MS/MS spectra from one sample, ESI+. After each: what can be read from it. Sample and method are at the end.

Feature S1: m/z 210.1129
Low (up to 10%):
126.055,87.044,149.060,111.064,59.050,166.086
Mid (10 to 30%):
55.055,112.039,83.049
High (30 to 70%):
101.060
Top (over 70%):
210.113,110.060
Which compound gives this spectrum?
The ion is C11H16NO3+. Estimated probability 0.99. Elutes at 0.5 min.
Chance of each structure for C11H15NO3 [M+H]+: 0.06 5-(4-methyl-2-oxo-1-pyridinyl)pentanoic acid, Cc1ccn(CCCCC(=O)O)c(=O)c1 | 0.04 5-(3-methyl-2-oxo-1-pyridinyl)pentanoic acid, Cc1cccn(CCCCC(=O)O)c1=O | 0.90 none of these
Assigned peaks: 55.055: C4H7+ | 59.050: C3H7O+ | 83.049: C5H7O+ | 87.044: C4H7O2+ | 101.060: C5H9O2+ | 110.060: C6H8NO+ | 112.039: C5H6NO2+ (loss of C6H10O) | 126.055: C6H8NO2+ (loss of C5H8O) | 149.060: C9H9O2+ (loss of C2H7NO) | 166.086: C9H12NO2+ (loss of C2H4O) | 210.113: C11H16NO3+ (precursor)

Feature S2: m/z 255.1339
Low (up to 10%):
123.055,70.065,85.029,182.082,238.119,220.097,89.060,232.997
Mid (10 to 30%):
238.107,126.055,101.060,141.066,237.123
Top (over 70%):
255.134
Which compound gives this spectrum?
Ion formula probably C12H19N2O4+. Estimated probability 0.84. Elutes at 0.4 min.
Assigned peaks: 70.065: C4H8N+ | 85.029: C4H5O2+ | 89.060: C4H9O2+ | 101.060: C5H9O2+ | 123.055: C6H7N2O+ | 126.055: C6H8NO2+ | 141.066: C6H9N2O2+ | 182.082: C9H12NO3+ (loss of C3H7NO) | 220.097: C12H14NO3+ (loss of H2O + NH3) | 237.123: C12H17N2O3+ (loss of H2O) | 238.107: C12H16NO4+ (loss of NH3) | 255.134: C12H19N2O4+ (precursor)

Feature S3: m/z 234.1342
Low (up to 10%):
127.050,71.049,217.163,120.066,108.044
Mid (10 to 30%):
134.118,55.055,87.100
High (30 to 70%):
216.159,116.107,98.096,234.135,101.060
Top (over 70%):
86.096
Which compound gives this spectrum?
Ion C10H20NO5+, likely [M+H]+ of C10H19NO5; structure open. Estimated probability 0.96. Elutes at 0.4 min.
Assigned peaks: 55.055: C4H7+ | 71.049: C4H7O+ | 86.096: C5H12N+ | 98.096: C6H12N+ | 101.060: C5H9O2+ | 108.044: C6H6NO+ | 116.107: C6H14NO+ | 120.066: C4H10NO3+ | 134.118: C6H16NO2+ | 234.135: C10H20NO5+ (precursor)

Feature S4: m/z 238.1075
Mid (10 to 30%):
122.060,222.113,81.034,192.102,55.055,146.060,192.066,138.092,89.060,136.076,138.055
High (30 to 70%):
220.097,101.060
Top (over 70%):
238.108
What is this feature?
Ion C12H16NO4+, likely [M+H]+ of C12H15NO4; structure open. Estimated probability 0.88. Elutes at 0.5 min.
Assigned peaks: 55.055: C4H7+ | 81.034: C5H5O+ | 89.060: C4H9O2+ | 101.060: C5H9O2+ | 122.060: C7H8NO+ | 136.076: C8H10NO+ | 138.055: C7H8NO2+ | 138.092: C8H12NO+ | 146.060: C9H8NO+ (loss of C3H8O3) | 192.066: C10H10NO3+ (loss of C2H6O) | 192.102: C11H14NO2+ (loss of CH2O2) | 220.097: C12H14NO3+ (loss of H2O) | 238.108: C12H16NO4+ (precursor)

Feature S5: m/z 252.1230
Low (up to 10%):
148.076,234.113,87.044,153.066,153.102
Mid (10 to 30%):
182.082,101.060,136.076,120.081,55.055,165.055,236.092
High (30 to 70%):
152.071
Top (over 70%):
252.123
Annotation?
The ion is C13H18NO4+. Estimated probability 0.99. Elutes at 0.5 min.
Assigned peaks: 55.055: C4H7+ | 87.044: C4H7O2+ | 101.060: C5H9O2+ | 120.081: C8H10N+ | 136.076: C8H10NO+ | 148.076: C9H10NO+ | 152.071: C8H10NO2+ | 165.055: C9H9O3+ (loss of C4H9NO) | 182.082: C9H12NO3+ (loss of C4H6O) | 234.113: C13H16NO3+ (loss of H2O) | 236.092: C12H14NO4+ (loss of CH4) | 252.123: C13H18NO4+ (precursor)

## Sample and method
Organism: Homo sapiens
Acquired on: Q Exactive
Study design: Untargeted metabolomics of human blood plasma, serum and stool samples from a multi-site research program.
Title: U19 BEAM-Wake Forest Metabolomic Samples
